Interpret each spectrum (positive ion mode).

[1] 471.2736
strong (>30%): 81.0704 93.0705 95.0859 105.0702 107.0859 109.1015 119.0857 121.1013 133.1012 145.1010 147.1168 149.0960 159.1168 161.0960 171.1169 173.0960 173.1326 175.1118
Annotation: Composition C28H39O6+; not identified further. RT 590 s.
Assigned peaks: 173.1326 C13H17+; 171.1169 C13H15+; 147.1168 C11H15+; 119.0857 C9H11+; 109.1015 C8H13+; 107.0859 C8H11+; 105.0702 C8H9+; 95.0859 C7H11+; 93.0705 C7H9+; 81.0704 C6H9+

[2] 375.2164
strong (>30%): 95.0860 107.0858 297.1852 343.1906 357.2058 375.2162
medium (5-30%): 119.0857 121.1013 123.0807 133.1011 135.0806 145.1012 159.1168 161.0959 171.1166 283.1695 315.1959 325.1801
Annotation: Composition C22H31O5+; not identified further. RT 590 s.
Assigned peaks: 375.2162 C22H31O5+ (precursor); 357.2058 C22H29O4+ (H2O lost); 343.1906 C21H27O4+ (CH4O lost); 325.1801 C21H25O3+ (CH6O2 lost); 315.1959 C20H27O3+ (C2H4O2 lost); 297.1852 C20H25O2+ (C2H6O3 lost); 283.1695 C19H23O2+ (C3H8O3 lost); 171.1166 C13H15+; 119.0857 C9H11+; 107.0858 C8H11+; 95.0860 C7H11+

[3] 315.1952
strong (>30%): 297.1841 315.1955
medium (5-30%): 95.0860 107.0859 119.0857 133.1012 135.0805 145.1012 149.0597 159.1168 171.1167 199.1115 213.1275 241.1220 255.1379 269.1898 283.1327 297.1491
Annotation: Level 3: related to the [M+H-2H2O]+ ion of 7-hydroxy-10-(hydroxymethyl)-4,8,11,15-tetramethylbicyclo[11.2.0]pentadeca-4,8,14-trien-6-one, CC1=CC(=O)C(O)C(C)=CC(CO)C(C)CC2C=C(C)C2CC1, with +O2 (+31.9898 Da). Ion formula C20H27O3+. The formula is firmer than the structure. Co-elutes with scan 2, which gives this ion as a fragment: possibly formed in the source. RT 591 s.
Assigned peaks: 315.1955 C20H27O3+ (precursor); 297.1841 C20H25O2+ (H2O lost); 255.1379 C17H19O2+ (C3H8O lost); 241.1220 C16H17O2+ (C4H10O lost); 213.1275 C15H17O+ (C5H10O2 lost); 199.1115 C14H15O+ (C6H12O2 lost); 171.1167 C13H15+ (C7H12O3 lost); 119.0857 C9H11+ (C11H16O3 lost); 107.0859 C8H11+; 95.0860 C7H11+

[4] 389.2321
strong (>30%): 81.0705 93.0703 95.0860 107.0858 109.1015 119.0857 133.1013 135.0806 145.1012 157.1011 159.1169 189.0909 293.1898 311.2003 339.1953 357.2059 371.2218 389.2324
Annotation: Composition C23H33O5+; not identified further. RT 591 s.
Assigned peaks: 389.2324 C23H33O5+ (precursor); 371.2218 C23H31O4+ (H2O lost); 357.2059 C22H29O4+ (CH4O lost); 339.1953 C22H27O3+ (CH6O2 lost); 311.2003 C21H27O2+ (C2H6O3 lost); 293.1898 C21H25O+ (C2H8O4 lost); 189.0909 C12H13O2+; 119.0857 C9H11+; 109.1015 C8H13+; 107.0858 C8H11+; 95.0860 C7H11+; 93.0703 C7H9+; 81.0705 C6H9+

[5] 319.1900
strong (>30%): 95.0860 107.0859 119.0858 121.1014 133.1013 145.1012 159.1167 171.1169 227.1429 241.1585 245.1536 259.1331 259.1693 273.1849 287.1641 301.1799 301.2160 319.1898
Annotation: Composition C19H27O4+; not identified further. RT 591 s.
Assigned peaks: 319.1898 C19H27O4+ (precursor); 301.1799 C19H25O3+ (H2O lost); 287.1641 C18H23O3+ (CH4O lost); 273.1849 C18H25O2+ (CH2O2 lost); 259.1693 C17H23O2+ (C2H4O2 lost); 259.1331 C16H19O3+ (C3H8O lost); 245.1536 C16H21O2+ (C3H6O2 lost); 241.1585 C17H21O+ (C2H6O3 lost); 227.1429 C16H19O+ (C3H8O3 lost); 171.1169 C13H15+ (C6H12O4 lost); 119.0858 C9H11+; 107.0859 C8H11+; 95.0860 C7H11+

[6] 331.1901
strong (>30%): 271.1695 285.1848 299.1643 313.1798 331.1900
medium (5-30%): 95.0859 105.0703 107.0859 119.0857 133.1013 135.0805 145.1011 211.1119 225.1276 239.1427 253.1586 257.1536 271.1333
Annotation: Composition C20H27O4+; not identified further. RT 592 s.
Assigned peaks: 331.1900 C20H27O4+ (precursor); 313.1798 C20H25O3+ (H2O lost); 299.1643 C19H23O3+ (CH4O lost); 285.1848 C19H25O2+ (CH2O2 lost); 271.1695 C18H23O2+ (C2H4O2 lost); 271.1333 C17H19O3+ (C3H8O lost); 257.1536 C17H21O2+ (C3H6O2 lost); 253.1586 C18H21O+ (C2H6O3 lost); 239.1427 C17H19O+ (C3H8O3 lost); 225.1276 C16H17O+ (C4H10O3 lost); 211.1119 C15H15O+ (C5H12O3 lost); 119.0857 C9H11+; 107.0859 C8H11+; 105.0703 C8H9+; 95.0859 C7H11+

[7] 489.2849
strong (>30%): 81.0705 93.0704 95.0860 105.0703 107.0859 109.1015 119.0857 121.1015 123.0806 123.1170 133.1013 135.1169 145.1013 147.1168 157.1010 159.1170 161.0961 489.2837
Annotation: Composition C28H41O7+; not identified further. RT 592 s.
Assigned peaks: 489.2837 C28H41O7+ (precursor); 147.1168 C11H15+; 135.1169 C10H15+; 123.1170 C9H15+; 119.0857 C9H11+; 109.1015 C8H13+; 107.0859 C8H11+; 105.0703 C8H9+; 95.0860 C7H11+; 93.0704 C7H9+; 81.0705 C6H9+

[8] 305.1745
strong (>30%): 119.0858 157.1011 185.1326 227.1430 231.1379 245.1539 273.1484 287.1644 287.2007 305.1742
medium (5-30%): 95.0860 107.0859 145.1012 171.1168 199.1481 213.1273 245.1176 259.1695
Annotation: Composition C18H25O4+; not identified further. RT 592 s.
Assigned peaks: 305.1742 C18H25O4+ (precursor); 287.1644 C18H23O3+ (H2O lost); 273.1484 C17H21O3+ (CH4O lost); 259.1695 C17H23O2+ (CH2O2 lost); 245.1539 C16H21O2+ (C2H4O2 lost); 245.1176 C15H17O3+ (C3H8O lost); 231.1379 C15H19O2+ (C3H6O2 lost); 227.1430 C16H19O+ (C2H6O3 lost); 213.1273 C15H17O+ (C3H8O3 lost); 199.1481 C15H19+ (C3H6O4 lost); 185.1326 C14H17+ (C4H8O4 lost); 171.1168 C13H15+ (C5H10O4 lost); 119.0858 C9H11+ (C9H14O4 lost); 107.0859 C8H11+ (C10H14O4 lost); 95.0860 C7H11+

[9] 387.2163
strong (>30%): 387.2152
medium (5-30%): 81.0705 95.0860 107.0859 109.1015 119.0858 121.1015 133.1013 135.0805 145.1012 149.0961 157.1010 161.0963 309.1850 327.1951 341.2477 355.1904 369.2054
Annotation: Composition C23H31O5+; not identified further. RT 593 s.
Assigned peaks: 387.2152 C23H31O5+ (precursor); 369.2054 C23H29O4+ (H2O lost); 355.1904 C22H27O4+ (CH4O lost); 327.1951 C21H27O3+ (C2H4O2 lost); 309.1850 C21H25O2+ (C2H6O3 lost); 119.0858 C9H11+; 109.1015 C8H13+; 107.0859 C8H11+; 95.0860 C7H11+; 81.0705 C6H9+

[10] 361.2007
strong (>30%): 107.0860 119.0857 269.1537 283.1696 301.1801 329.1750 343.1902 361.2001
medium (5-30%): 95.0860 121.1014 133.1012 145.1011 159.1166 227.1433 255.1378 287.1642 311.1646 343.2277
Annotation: Composition C21H29O5+; not identified further. RT 593 s.
Assigned peaks: 361.2001 C21H29O5+ (precursor); 343.1902 C21H27O4+ (H2O lost); 329.1750 C20H25O4+ (CH4O lost); 311.1646 C20H23O3+ (CH6O2 lost); 301.1801 C19H25O3+ (C2H4O2 lost); 287.1642 C18H23O3+ (C3H6O2 lost); 283.1696 C19H23O2+ (C2H6O3 lost); 269.1537 C18H21O2+ (C3H8O3 lost); 255.1378 C17H19O2+ (C4H10O3 lost); 227.1433 C16H19O+ (C5H10O4 lost); 119.0857 C9H11+; 107.0860 C8H11+; 95.0860 C7H11+

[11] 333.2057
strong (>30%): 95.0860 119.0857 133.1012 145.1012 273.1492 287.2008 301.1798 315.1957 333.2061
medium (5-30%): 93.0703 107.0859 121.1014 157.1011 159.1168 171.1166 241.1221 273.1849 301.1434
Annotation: Composition C20H29O4+; not identified further. RT 594 s.
Assigned peaks: 333.2061 C20H29O4+ (precursor); 315.1957 C20H27O3+ (H2O lost); 301.1798 C19H25O3+ (CH4O lost); 287.2008 C19H27O2+ (CH2O2 lost); 273.1849 C18H25O2+ (C2H4O2 lost); 273.1492 C17H21O3+ (C3H8O lost); 171.1166 C13H15+ (C7H14O4 lost); 119.0857 C9H11+; 107.0859 C8H11+; 95.0860 C7H11+; 93.0703 C7H9+

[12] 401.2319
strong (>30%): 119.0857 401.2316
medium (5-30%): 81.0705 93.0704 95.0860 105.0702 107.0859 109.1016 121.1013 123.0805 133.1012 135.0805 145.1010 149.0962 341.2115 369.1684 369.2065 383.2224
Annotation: Composition C24H33O5+; not identified further. RT 594 s.
Assigned peaks: 401.2316 C24H33O5+ (precursor); 383.2224 C24H31O4+ (H2O lost); 369.2065 C23H29O4+ (CH4O lost); 341.2115 C22H29O3+ (C2H4O2 lost); 119.0857 C9H11+; 109.1016 C8H13+; 107.0859 C8H11+; 105.0702 C8H9+; 95.0860 C7H11+; 93.0704 C7H9+; 81.0705 C6H9+

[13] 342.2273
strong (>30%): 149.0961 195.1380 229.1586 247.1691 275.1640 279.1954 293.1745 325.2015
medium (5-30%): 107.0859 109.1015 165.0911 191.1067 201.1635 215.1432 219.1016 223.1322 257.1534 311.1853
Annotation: Composition C18H32NO5+; not identified further. RT 595 s.
Assigned peaks: 325.2015 C18H29O5+ (NH3 lost); 311.1853 C17H27O5+ (CH5N lost); 293.1745 C17H25O4+ (CH7NO lost); 279.1954 C17H27O3+ (CH5NO2 lost); 275.1640 C17H23O3+ (CH9NO2 lost); 257.1534 C17H21O2+ (CH11NO3 lost); 247.1691 C16H23O2+ (C2H9NO3 lost); 229.1586 C16H21O+ (C2H11NO4 lost); 223.1322 C13H19O3+ (C5H13NO2 lost); 215.1432 C15H19O+ (C3H13NO4 lost); 201.1635 C15H21+ (C3H11NO5 lost); 195.1380 C12H19O2+ (C6H13NO3 lost); 165.0911 C10H13O2+ (C8H19NO3 lost); 109.1015 C8H13+; 107.0859 C8H11+

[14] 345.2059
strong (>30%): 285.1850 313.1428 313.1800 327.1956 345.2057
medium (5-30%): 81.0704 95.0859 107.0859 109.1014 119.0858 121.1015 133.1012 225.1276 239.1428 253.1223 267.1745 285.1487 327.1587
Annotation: Composition C21H29O4+; not identified further. RT 595 s.
Assigned peaks: 345.2057 C21H29O4+ (precursor); 327.1956 C21H27O3+ (H2O lost); 313.1800 C20H25O3+ (CH4O lost); 285.1850 C19H25O2+ (C2H4O2 lost); 285.1487 C18H21O3+ (C3H8O lost); 267.1745 C19H23O+ (C2H6O3 lost); 239.1428 C17H19O+ (C4H10O3 lost); 225.1276 C16H17O+ (C5H12O3 lost); 119.0858 C9H11+; 109.1014 C8H13+; 107.0859 C8H11+; 95.0859 C7H11+; 81.0704 C6H9+

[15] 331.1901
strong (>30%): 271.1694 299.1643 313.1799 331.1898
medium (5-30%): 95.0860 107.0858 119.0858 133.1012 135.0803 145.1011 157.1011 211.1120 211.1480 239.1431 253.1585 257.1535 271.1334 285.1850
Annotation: Composition C20H27O4+; not identified further. RT 597 s.
Assigned peaks: 331.1898 C20H27O4+ (precursor); 313.1799 C20H25O3+ (H2O lost); 299.1643 C19H23O3+ (CH4O lost); 285.1850 C19H25O2+ (CH2O2 lost); 271.1694 C18H23O2+ (C2H4O2 lost); 271.1334 C17H19O3+ (C3H8O lost); 257.1535 C17H21O2+ (C3H6O2 lost); 253.1585 C18H21O+ (C2H6O3 lost); 239.1431 C17H19O+ (C3H8O3 lost); 211.1480 C16H19+ (C4H8O4 lost); 211.1120 C15H15O+ (C5H12O3 lost); 119.0858 C9H11+; 107.0858 C8H11+; 95.0860 C7H11+

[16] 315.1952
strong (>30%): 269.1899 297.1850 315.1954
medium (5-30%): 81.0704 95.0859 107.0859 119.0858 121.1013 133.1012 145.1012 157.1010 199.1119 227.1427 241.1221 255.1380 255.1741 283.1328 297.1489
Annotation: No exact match. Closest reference: 7-hydroxy-10-(hydroxymethyl)-4,8,11,15-tetramethylbicyclo[11.2.0]pentadeca-4,8,14-trien-6-one, CC1=CC(=O)C(O)C(C)=CC(CO)C(C)CC2C=C(C)C2CC1 ([M+H-2H2O]+ 283.2056), shifted by +31.9898 (+O2). Ion formula C20H27O3+. The formula is firmer than the structure. RT 598 s.
Assigned peaks: 315.1954 C20H27O3+ (precursor); 297.1850 C20H25O2+ (H2O lost); 255.1380 C17H19O2+ (C3H8O lost); 241.1221 C16H17O2+ (C4H10O lost); 227.1427 C16H19O+ (C4H8O2 lost); 199.1119 C14H15O+ (C6H12O2 lost); 119.0858 C9H11+ (C11H16O3 lost); 107.0859 C8H11+; 95.0859 C7H11+; 81.0704 C6H9+

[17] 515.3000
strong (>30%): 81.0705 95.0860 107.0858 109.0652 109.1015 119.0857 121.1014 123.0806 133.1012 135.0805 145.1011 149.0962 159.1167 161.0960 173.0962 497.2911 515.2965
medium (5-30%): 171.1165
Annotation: No annotation. RT 598 s.

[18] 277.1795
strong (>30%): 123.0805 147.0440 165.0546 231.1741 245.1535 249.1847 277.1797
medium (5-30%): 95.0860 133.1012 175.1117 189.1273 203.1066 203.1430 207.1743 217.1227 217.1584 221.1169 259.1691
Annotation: Composition C17H25O3+; not identified further. RT 599 s.
Assigned peaks: 277.1797 C17H25O3+ (precursor); 259.1691 C17H23O2+ (H2O lost); 249.1847 C16H25O2+ (CO lost); 245.1535 C16H21O2+ (CH4O lost); 231.1741 C16H23O+ (CH2O2 lost); 221.1169 C13H17O3+ (C4H8 lost); 217.1584 C15H21O+ (C2H4O2 lost); 217.1227 C14H17O2+ (C3H8O lost); 207.1743 C14H23O+ (C3H2O2 lost); 203.1430 C14H19O+ (C3H6O2 lost); 203.1066 C13H15O2+ (C4H10O lost); 189.1273 C13H17O+ (C4H8O2 lost); 165.0546 C9H9O3+ (C8H16 lost); 147.0440 C9H7O2+ (C8H18O lost); 95.0860 C7H11+ (C10H14O3 lost)

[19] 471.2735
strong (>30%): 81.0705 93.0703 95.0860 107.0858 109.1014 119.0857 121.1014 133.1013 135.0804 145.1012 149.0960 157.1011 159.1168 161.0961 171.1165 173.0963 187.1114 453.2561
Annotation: Unassigned. RT 599 s.

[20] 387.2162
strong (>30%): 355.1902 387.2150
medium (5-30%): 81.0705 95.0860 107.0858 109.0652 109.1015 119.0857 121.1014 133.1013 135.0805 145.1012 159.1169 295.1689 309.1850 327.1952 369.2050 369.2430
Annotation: Composition C23H31O5+; not identified further. RT 600 s.
Assigned peaks: 387.2150 C23H31O5+ (precursor); 369.2050 C23H29O4+ (H2O lost); 355.1902 C22H27O4+ (CH4O lost); 327.1952 C21H27O3+ (C2H4O2 lost); 309.1850 C21H25O2+ (C2H6O3 lost); 295.1689 C20H23O2+ (C3H8O3 lost); 119.0857 C9H11+; 109.1015 C8H13+; 109.0652 C7H9O+; 107.0858 C8H11+; 95.0860 C7H11+; 81.0705 C6H9+

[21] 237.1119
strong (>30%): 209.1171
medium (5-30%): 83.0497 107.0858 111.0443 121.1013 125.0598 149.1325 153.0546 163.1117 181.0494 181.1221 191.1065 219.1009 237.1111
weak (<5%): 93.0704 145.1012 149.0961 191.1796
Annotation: Composition C13H17O4+; not identified further. RT 601 s.
Assigned peaks: 237.1111 C13H17O4+ (precursor); 219.1009 C13H15O3+ (H2O lost); 209.1171 C12H17O3+ (CO lost); 191.1065 C12H15O2+ (CH2O2 lost); 181.1221 C11H17O2+ (C2O2 lost); 181.0494 C9H9O4+ (C4H8 lost); 163.1117 C11H15O+ (C2H2O3 lost); 153.0546 C8H9O3+ (C5H8O lost); 149.1325 C11H17+ (C2O4 lost); 125.0598 C7H9O2+ (C6H8O2 lost); 111.0443 C6H7O2+ (C7H10O2 lost); 107.0858 C8H11+ (C5H6O4 lost); 83.0497 C5H7O+ (C8H10O3 lost)

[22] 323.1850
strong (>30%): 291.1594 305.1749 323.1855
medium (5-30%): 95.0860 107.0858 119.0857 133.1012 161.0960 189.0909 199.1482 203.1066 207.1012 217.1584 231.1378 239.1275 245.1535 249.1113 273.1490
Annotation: Likely formula C18H26O5 ([M+H]+, ion C18H27O5+). RT 601 s.
Assigned peaks: 323.1855 C18H27O5+ (precursor); 305.1749 C18H25O4+ (H2O lost); 291.1594 C17H23O4+ (CH4O lost); 273.1490 C17H21O3+ (CH6O2 lost); 249.1113 C14H17O4+ (C4H10O lost); 245.1535 C16H21O2+ (C2H6O3 lost); 239.1275 C13H19O4+ (C5H8O lost); 231.1378 C15H19O2+ (C3H8O3 lost); 217.1584 C15H21O+ (C3H6O4 lost); 207.1012 C12H15O3+ (C6H12O2 lost); 203.1066 C13H15O2+ (C5H12O3 lost); 199.1482 C15H19+ (C3H8O5 lost); 189.0909 C12H13O2+ (C6H14O3 lost); 119.0857 C9H11+; 107.0858 C8H11+; 95.0860 C7H11+

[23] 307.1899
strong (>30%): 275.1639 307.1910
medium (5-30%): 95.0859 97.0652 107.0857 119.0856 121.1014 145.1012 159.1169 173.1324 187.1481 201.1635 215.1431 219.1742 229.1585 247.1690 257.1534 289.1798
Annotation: Composition C18H27O4+; not identified further. RT 601 s.
Assigned peaks: 307.1910 C18H27O4+ (precursor); 289.1798 C18H25O3+ (H2O lost); 275.1639 C17H23O3+ (CH4O lost); 257.1534 C17H21O2+ (CH6O2 lost); 247.1690 C16H23O2+ (C2H4O2 lost); 229.1585 C16H21O+ (C2H6O3 lost); 219.1742 C15H23O+ (C3H4O3 lost); 215.1431 C15H19O+ (C3H8O3 lost); 201.1635 C15H21+ (C3H6O4 lost); 187.1481 C14H19+ (C4H8O4 lost); 173.1324 C13H17+ (C5H10O4 lost); 119.0856 C9H11+ (C9H16O4 lost); 107.0857 C8H11+; 97.0652 C6H9O+; 95.0859 C7H11+
Possible structures for C18H26O4 [M+H]+ (probability): COC(=O)CCC1(C)C(C)CCC23COC(=O)C2=CCCC31: 15%; not listed: 85%

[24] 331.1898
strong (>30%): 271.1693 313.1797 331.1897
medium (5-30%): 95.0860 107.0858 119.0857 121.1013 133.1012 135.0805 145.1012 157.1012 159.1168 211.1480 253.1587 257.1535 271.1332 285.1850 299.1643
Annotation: Composition C20H27O4+; not identified further. RT 604 s.
Assigned peaks: 331.1897 C20H27O4+ (precursor); 313.1797 C20H25O3+ (H2O lost); 299.1643 C19H23O3+ (CH4O lost); 285.1850 C19H25O2+ (CH2O2 lost); 271.1693 C18H23O2+ (C2H4O2 lost); 271.1332 C17H19O3+ (C3H8O lost); 257.1535 C17H21O2+ (C3H6O2 lost); 253.1587 C18H21O+ (C2H6O3 lost); 211.1480 C16H19+ (C4H8O4 lost); 119.0857 C9H11+; 107.0858 C8H11+; 95.0860 C7H11+

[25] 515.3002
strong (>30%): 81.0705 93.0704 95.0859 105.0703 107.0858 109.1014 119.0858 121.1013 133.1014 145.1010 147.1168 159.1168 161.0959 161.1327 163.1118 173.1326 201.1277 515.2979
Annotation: Level 3: related to the [M+H]+ ion of Atranone B, COC1=C(C(C)C)C2CC=C(C)C3OC(C)(O)C4C(=O)OC(=C(C)CCC2(C)OC1=O)C34, with +C5H8 (+68.0626 Da). Formula C30H42O7, [M+H]+. Treat the relationship as a lead only. RT 605 s.
Assigned peaks: 515.2979 C30H43O7+ (precursor); 173.1326 C13H17+; 163.1118 C11H15O+; 161.1327 C12H17+; 147.1168 C11H15+; 119.0858 C9H11+; 109.1014 C8H13+; 107.0858 C8H11+; 105.0703 C8H9+; 95.0859 C7H11+; 93.0704 C7H9+; 81.0705 C6H9+

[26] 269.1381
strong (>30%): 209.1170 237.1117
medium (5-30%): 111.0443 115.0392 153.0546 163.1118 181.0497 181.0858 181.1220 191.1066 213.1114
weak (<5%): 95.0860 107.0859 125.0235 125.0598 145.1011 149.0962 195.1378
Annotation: Composition C14H21O5+; not identified further. RT 606 s.
Assigned peaks: 237.1117 C13H17O4+ (CH4O lost); 213.1114 C11H17O4+ (C3H4O lost); 209.1170 C12H17O3+ (C2H4O2 lost); 191.1066 C12H15O2+ (C2H6O3 lost); 181.1220 C11H17O2+ (C3H4O3 lost); 181.0858 C10H13O3+ (C4H8O2 lost); 181.0497 C9H9O4+ (C5H12O lost); 163.1118 C11H15O+ (C3H6O4 lost); 153.0546 C8H9O3+ (C6H12O2 lost); 115.0392 C5H7O3+ (C9H14O2 lost); 111.0443 C6H7O2+ (C8H14O3 lost); 107.0859 C8H11+ (C6H10O5 lost); 95.0860 C7H11+ (C7H10O5 lost)

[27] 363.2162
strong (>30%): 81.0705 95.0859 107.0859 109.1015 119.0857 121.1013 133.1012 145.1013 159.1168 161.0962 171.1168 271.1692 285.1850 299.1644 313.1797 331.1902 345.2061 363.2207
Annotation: Not annotated. RT 606 s.

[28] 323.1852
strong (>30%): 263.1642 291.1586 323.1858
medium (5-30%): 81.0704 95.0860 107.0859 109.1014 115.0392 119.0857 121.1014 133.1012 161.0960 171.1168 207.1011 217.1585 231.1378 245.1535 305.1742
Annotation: Likely formula C18H26O5 ([M+H]+, ion C18H27O5+). RT 607 s.
Assigned peaks: 323.1858 C18H27O5+ (precursor); 305.1742 C18H25O4+ (H2O lost); 291.1586 C17H23O4+ (CH4O lost); 263.1642 C16H23O3+ (C2H4O2 lost); 245.1535 C16H21O2+ (C2H6O3 lost); 231.1378 C15H19O2+ (C3H8O3 lost); 217.1585 C15H21O+ (C3H6O4 lost); 207.1011 C12H15O3+ (C6H12O2 lost); 171.1168 C13H15+ (C5H12O5 lost); 119.0857 C9H11+; 115.0392 C5H7O3+; 109.1014 C8H13+; 107.0859 C8H11+; 95.0860 C7H11+; 81.0704 C6H9+

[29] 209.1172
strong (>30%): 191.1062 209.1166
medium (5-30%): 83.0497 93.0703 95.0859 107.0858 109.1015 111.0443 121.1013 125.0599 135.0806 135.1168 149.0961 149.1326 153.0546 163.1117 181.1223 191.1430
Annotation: Composition C12H17O3+; not identified further. Possibly an in-source product of scan 26. RT 607 s.
Assigned peaks: 209.1166 C12H17O3+ (precursor); 191.1062 C12H15O2+ (H2O lost); 181.1223 C11H17O2+ (CO lost); 163.1117 C11H15O+ (CH2O2 lost); 153.0546 C8H9O3+ (C4H8 lost); 135.1168 C10H15+ (C2H2O3 lost); 125.0599 C7H9O2+ (C5H8O lost); 111.0443 C6H7O2+ (C6H10O lost); 109.1015 C8H13+ (C4H4O3 lost); 107.0858 C8H11+ (C4H6O3 lost); 95.0859 C7H11+ (C5H6O3 lost); 93.0703 C7H9+ (C5H8O3 lost); 83.0497 C5H7O+ (C7H10O2 lost)

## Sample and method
Source given for the study: environmental samples
Acquired on: Q Exactive
Preparation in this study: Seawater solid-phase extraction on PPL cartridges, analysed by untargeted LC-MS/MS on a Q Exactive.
Material: coastal sea water DOM
Extract: PPL solid-phase extraction
Dataset: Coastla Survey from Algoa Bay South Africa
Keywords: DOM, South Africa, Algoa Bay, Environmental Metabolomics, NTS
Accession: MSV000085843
